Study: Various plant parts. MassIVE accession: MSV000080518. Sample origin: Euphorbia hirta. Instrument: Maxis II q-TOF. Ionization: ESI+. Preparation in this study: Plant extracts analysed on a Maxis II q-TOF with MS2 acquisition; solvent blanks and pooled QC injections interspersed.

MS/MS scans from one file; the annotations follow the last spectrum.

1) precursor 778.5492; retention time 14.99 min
95.085   28
107.085   23
109.101   43 C8H13+
119.085   21
121.101   32
123.116   30
133.103   30
135.116   39
145.101   29
147.117   26
149.132   43
159.116   26
161.132   24
163.148   35
173.132   27
227.180   23
229.195   32
241.192   30
243.210   30
245.189   60 C17H25O+
247.204   105 C17H27O+
259.205   78 C18H27O+
261.221   129 C18H29O+
319.226   81 C20H31O3+
321.242   718 C20H33O3+
322.246   77
323.258   112 C20H35O3+
333.242   89 C21H33O3+
335.258   725 C21H35O3+
336.260   106
337.274   85 C21H37O3+
581.455   216 C38H61O4+
582.460   51
599.468   999
600.470   182
778.538   31 C44H76NO10+ (precursor)
2) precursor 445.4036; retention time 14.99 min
85.065   686 C5H9O+
95.085   325 C7H11+
103.075   419 C5H11O2+
109.101   446 C8H13+
111.116   77 C8H15+
121.101   99
123.117   172
135.116   107
137.131   148 C10H17+
139.112   92 C9H15O+
149.133   221
153.126   77 C10H17O+
163.148   245 C12H19+
167.142   162 C11H19O+
177.163   147 C13H21+
181.158   115 C12H21O+
191.181   303
203.179   115 C15H23+
205.194   986 C15H25+
206.196   125
209.190   197 C14H25O+
217.195   159 C16H25+
219.210   401 C16H27+
221.189   164 C15H25O+
231.209   88
235.204   85 C16H27O+
245.225   100 C18H29+
261.258   213 C19H33+
289.252   153 C20H33O+
387.362   892 C27H47O+
388.365   218
393.352   98 C29H45+
411.363   164 C29H47O+
427.392   999 C30H51O+
428.394   244
445.402   577 C30H53O2+ (precursor)
3) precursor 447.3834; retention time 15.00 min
95.085   31 C7H11+
145.100   23 C11H13+
147.116   26 C11H15+
157.101   59 C12H13+
159.117   67 C12H15+
161.133   22
163.112   22 C11H15O+
171.115   28
173.132   65 C13H17+
175.112   35 C12H15O+
185.131   24 C14H17+
189.127   22 C13H17O+
253.195   33
271.206   27
281.226   22
295.243   30
299.271   26
317.281   38
383.366   84 C28H47+
393.351   571 C29H45+
394.354   140
395.365   46
411.362   999 C29H47O+
412.365   225
413.377   92
428.396   26
429.371   240 C29H49O2+
430.373   58
431.387   53
4) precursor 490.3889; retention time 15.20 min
81.070   148 C6H9+
95.085   641 C7H11+
107.085   170 C8H11+
109.101   555 C8H13+
121.102   162
123.116   430
125.096   141 C8H13O+
133.101   172
135.117   231
137.132   211 C10H17+
145.101   159 C11H13+
147.117   191 C11H15+
149.132   321
151.148   999 C11H19+
159.117   201 C12H15+
161.132   698
163.147   182 C12H19+
173.132   141 C13H17+
175.148   269 C13H19+
177.127   146 C12H17O+
187.147   194 C14H19+
189.163   349 C14H21+
195.138   212 C12H19O2+
201.163   399 C15H21+
203.180   191 C15H23+
205.158   167 C14H21O+
207.174   136 C14H23O+
215.179   155 C16H23+
219.174   762 C15H23O+
257.226   157 C19H29+
297.257   352 C22H33+
315.267   512 C22H35O+
343.298   252 C24H39O+
371.330   237 C26H43O+
397.309   220 C27H41O2+
415.319   273 C27H43O3+
5) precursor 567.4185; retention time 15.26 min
95.086   69 C7H11+
105.070   64 C8H9+
107.085   68 C8H11+
119.084   149 C9H11+
121.101   98
133.065   560 C9H9O+
133.100   135
135.116   118
139.111   143 C9H15O+
145.102   168 C11H13+
147.116   111 C11H15+
157.101   154 C12H13+
159.117   139 C12H15+
171.116   117 C13H15+
173.132   125 C13H17+
175.148   224 C13H19+
185.132   112 C14H17+
187.147   97 C14H19+
191.143   126 C13H19O+
197.132   80 C15H17+
199.146   86
201.161   88
203.143   999 C14H19O+
204.146   78
209.132   131 C16H17+
211.147   90 C16H19+
217.157   100
253.194   64 C19H25+
257.189   72 C18H25O+
269.180   85
271.205   119 C19H27O+
283.205   216 C20H27O+
349.250   94
533.419   75
549.408   146 C40H53O+
567.417   294 C40H55O2+ (precursor)
6) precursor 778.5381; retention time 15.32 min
184.074   999 C5H15NO4P+
185.074   36
778.536   394 C44H77NO8P+ (precursor)
7) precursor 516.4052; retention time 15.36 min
81.070   105 C6H9+
83.086   50 C6H11+
93.069   129
95.084   163 C7H11+
97.100   44
105.069   132 C8H9+
107.086   136 C8H11+
109.100   364 C8H13+
119.084   155
121.101   168
123.115   161
133.101   176
135.116   279
137.132   57 C10H17+
145.100   119 C11H13+
147.117   318 C11H15+
149.132   264
159.117   294 C12H15+
161.132   373
163.147   180 C12H19+
173.132   166 C13H17+
175.148   194 C13H19+
177.129   75
177.163   65 C13H21+
187.148   151 C14H19+
189.164   218 C14H21+
195.137   130 C12H19O2+
201.165   263
203.179   111 C15H23+
215.180   270 C16H23+
216.184   57
229.195   84 C17H25+
271.242   999 C20H31+
272.245   118
423.323   70 C29H43O2+
465.372   71
8) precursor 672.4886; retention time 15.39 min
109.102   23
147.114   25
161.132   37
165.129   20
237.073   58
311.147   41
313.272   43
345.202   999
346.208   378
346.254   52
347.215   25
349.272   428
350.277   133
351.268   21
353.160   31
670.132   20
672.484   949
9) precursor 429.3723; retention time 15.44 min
83.085   19 C6H11+
85.101   18 C6H13+
95.086   39
97.101   25 C7H13+
109.101   30 C8H13+
111.118   29
123.115   26
149.096   24 C10H13O+
149.131   20
159.116   19 C12H15+
161.094   17
163.110   20
165.091   341 C10H13O2+
173.131   20 C13H17+
175.110   51
177.127   21 C12H17O+
185.131   23 C14H17+
189.128   23
203.144   37
205.123   22
215.145   26
217.158   42 C15H21O+
229.160   38
243.172   27
253.193   17
257.188   37
271.206   60 C19H27O+
299.232   19
313.246   17
353.323   19
357.315   61 C25H41O+
383.364   36
393.349   50
411.362   369 C29H47O+
412.365   93
429.373   999 C29H49O2+ (precursor)
10) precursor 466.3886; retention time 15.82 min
83.087   24
95.086   33
97.101   38
109.101   61 C8H13+
111.117   44 C8H15+
123.117   27
125.132   30
127.039   127 C6H7O3+
137.060   35
137.132   21
153.054   34
165.164   32
179.180   26
217.123   28
305.319   26
403.358   27
413.342   41 C28H45O2+
431.352   164 C28H47O3+
432.358   31
449.363   999 C28H49O4+
450.366   212
11) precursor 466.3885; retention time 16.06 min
83.086   34
95.085   37
97.101   31
109.101   57 C8H13+
111.117   49 C8H15+
123.116   35
125.132   27
127.039   159 C6H7O3+
137.059   40 C8H9O2+
137.132   25
139.147   20
151.148   28
153.055   45
153.163   21
165.165   31
179.179   24
183.063   23
217.123   24
305.321   29
403.358   40
413.342   49 C28H45O2+
431.353   174
432.354   32
449.362   999 C28H49O4+
450.367   191
12) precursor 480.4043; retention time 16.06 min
71.051   23
83.085   27
85.104   26
95.085   39
97.101   80 C7H13+
109.101   40
111.116   81 C8H15+
123.117   46
125.059   131 C7H9O2+
125.132   39
127.039   136 C6H7O3+
127.150   25
137.060   27
137.132   24
139.149   51 C10H19+
151.152   21
153.164   25
155.180   22
165.163   21
167.071   396 C9H11O3+
179.180   26
185.081   28
193.194   29
197.080   49 C10H13O4+
213.126   30
219.137   20
319.334   60 C23H43+
337.348   232
338.350   41
403.357   250 C27H47O2+
404.363   50
427.356   50 C29H47O2+
445.366   241 C29H49O3+
446.372   36
463.378   999 C29H51O4+
464.380   202
13) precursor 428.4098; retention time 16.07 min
81.070   208 C6H9+
83.086   365
85.101   54 C6H13+
95.086   364 C7H11+
97.101   812 C7H13+
109.102   413 C8H13+
111.117   640 C8H15+
112.119   50
123.117   381
125.132   459 C9H17+
137.132   370 C10H17+
139.147   252 C10H19+
151.148   321 C11H19+
153.164   166
165.163   155 C12H21+
167.181   110
179.179   122 C13H23+
181.194   77 C13H25+
193.194   76
195.211   83 C14H27+
207.211   81 C15H27+
209.226   48 C15H29+
221.226   65 C16H29+
235.243   93
237.257   75 C17H33+
249.259   59
251.272   48 C18H35+
263.274   57
277.287   63
333.351   647 C24H45+
334.354   151
351.362   999 C24H47O+
352.364   177
393.372   277 C26H49O2+
394.375   60
411.376   47
14) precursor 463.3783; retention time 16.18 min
97.101   30
111.116   28
137.059   43 C8H9O2+
139.075   152 C8H11O2+
149.061   22
149.096   21
151.076   26
165.056   37
165.092   39
167.070   93 C9H11O3+
177.091   571 C11H13O2+
178.095   45
179.072   42
181.086   47 C10H13O3+
193.086   45 C11H13O3+
197.081   49 C10H13O4+
289.290   24
291.194   22
305.212   26
307.298   52 C21H39O+
319.229   35
333.244   23
361.273   24
375.286   21
385.346   38
399.362   100 C28H47O+
400.362   31
403.359   103
417.372   81 C28H49O2+
427.355   217 C29H47O2+
428.361   45
445.368   999 C29H49O3+
446.372   234
463.379   620 C29H51O4+ (precursor)
15) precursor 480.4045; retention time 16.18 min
139.075   65 C8H11O2+
167.071   52 C9H11O3+
177.091   288 C11H13O2+
178.094   23
197.080   32
307.300   26
385.347   24
399.362   55 C28H47O+
403.358   44 C27H47O2+
417.371   47 C28H49O2+
427.357   115 C29H47O2+
445.368   668 C29H49O3+
446.372   139
463.379   999 C29H51O4+
464.381   210
16) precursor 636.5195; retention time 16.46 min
81.071   64
93.070   71 C7H9+
95.086   79 C7H11+
97.101   67 C7H13+
107.086   50 C8H11+
109.101   75 C8H13+
111.118   48
115.039   39
121.102   79
123.117   164
131.086   39
133.102   42
135.118   83
141.056   175
149.133   90
159.118   60
161.133   36
163.150   231
169.089   43
203.180   71
209.119   45
211.134   35
223.134   121
229.196   139
247.206   57 C17H27O+
257.193   51
273.258   37
275.203   87
291.270   132
293.213   999 C21H27N+•
294.216   104
309.280   180
327.291   284 C23H37N+•
601.486   96
619.497   173
620.502   45
17) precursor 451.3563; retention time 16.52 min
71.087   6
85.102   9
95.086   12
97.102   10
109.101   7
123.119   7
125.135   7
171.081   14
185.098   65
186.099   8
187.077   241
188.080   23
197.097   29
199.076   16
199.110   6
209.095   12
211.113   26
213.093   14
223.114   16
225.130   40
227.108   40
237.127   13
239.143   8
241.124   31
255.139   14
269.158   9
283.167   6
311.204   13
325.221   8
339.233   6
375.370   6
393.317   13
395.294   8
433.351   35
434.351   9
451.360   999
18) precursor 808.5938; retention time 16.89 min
81.071   21
95.085   27
109.100   43 C8H13+
121.102   37
135.117   27
147.117   28
149.135   32
161.133   34
163.148   38
243.211   39
259.206   56
259.245   25
261.222   192
275.236   62 C19H31O+
277.254   60
333.243   58 C21H33O3+
335.259   999 C24H33N+•
336.262   124
337.275   100 C24H35N+•
349.275   81
351.290   917 C25H37N+•
352.292   123
353.305   83 C22H41O3+
611.504   262 C40H67O4+
612.508   85
629.517   912 C43H67NO2+•
630.518   263
808.599   31 C46H82NO10+ (precursor)

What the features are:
1 (778.5492): Precursor ion composition C44H76NO10+; no structure assigned.
2 (445.4036): The ion is C30H53O2+. Confidence 1.00.
3 (447.3834): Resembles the [M+H]+ spectrum of cholestan-6-oxo-3,5-diol (LMST01010126) (CC(C)CCCC(C)C1CCC2C3CC(=O)C4(O)CC(O)CCC4(C)C3CCC12C, m/z 419.3520); the precursor differs by +C2H4. Ion C29H51O3+, neutral C29H50O3. The link is tentative.
4 (490.3889): Ion C30H52NO4+, likely [M+NH4]+ of C30H48O4; structure open. Confidence 0.85.
5 (567.4185): Ion C40H55O2+, likely [M+H]+ of C40H54O2; structure open. Confidence 0.89.
Candidates for C40H54O2 [M+H]+, with the chance of each: 0.17 3'-Hydroxyechinenone, CC(C=CC=C(C)C=CC1=C(C)CC(O)CC1(C)C)=CC=CC=C(C)C=CC=C(C)C=CC1=C(C)C(=O)CCC1(C)C | 0.10 4'-hydroxyechinenone, CC(C=CC=C(C)C=CC1=C(C)C(=O)CCC1(C)C)=CC=CC=C(C)C=CC=C(C)C=CC1=C(C)C(O)CCC1(C)C | 0.04 CC(C=CC=C(C)C=CC1=C(C)C(=O)CCC1(C)C)=CC=CC=C(C)C=CC=C(C)C=CC1=C(C)CCC(O)C1(C)C | 0.69 none of these
6 (778.5381): Ion C44H77NO8P+, likely [M+H]+ of C44H76NO8P; structure open. Class: Glycerophospholipids.
7 (516.4052): Ion C32H54NO4+, likely [M+NH4]+ of C32H50O4; structure open. Class: Prenol lipids. Confidence 0.95.
8 (672.4886): Unknown.
9 (429.3723): The ion is C29H49O2+. Confidence 0.99.
10 (466.3886): The ion is C28H52NO4+.
11 (466.3885): Ion C28H52NO4+, likely [M+NH4]+ of C28H48O4; structure open. Confidence 0.99.
Candidates for C28H48O4 [M+NH4]+, with the chance of each: 0.29 4-hydroxy-6-(2-oxotricosyl)pyran-2-one, CCCCCCCCCCCCCCCCCCCCCC(=O)Cc1cc(O)cc(=O)o1 | 0.71 none of these
12 (480.4043): Ion C29H54NO4+, likely [M+NH4]+ of C29H50O4; structure open. Confidence 0.98.
Candidates for C29H50O4 [M+NH4]+, with the chance of each: 0.37 Alpha-Tocospiro A, CC(=O)C1(O)C(C)=C(C)C(=O)C12CCC(C)(CCCC(C)CCCC(C)CCCC(C)C)O2 | 0.15 CC(=O)C12OC(C)(CCCC(C)CCCC(C)CCCC(C)C)CCC1(O)C(=O)C(C)=C2C | 0.48 none of these
13 (428.4098): Ion C26H54NO3+, likely [M+NH4]+ of C26H50O3; structure open.
14 (463.3783): The ion is C29H51O4+. Confidence 1.00.
15 (480.4045): The ion is C29H54NO4+.
16 (636.5195): The ion is C38H70NO6+. Confidence 0.98.
17 (451.3563): Unknown.
18 (808.5938): The ion is best explained as C46H82NO10+.
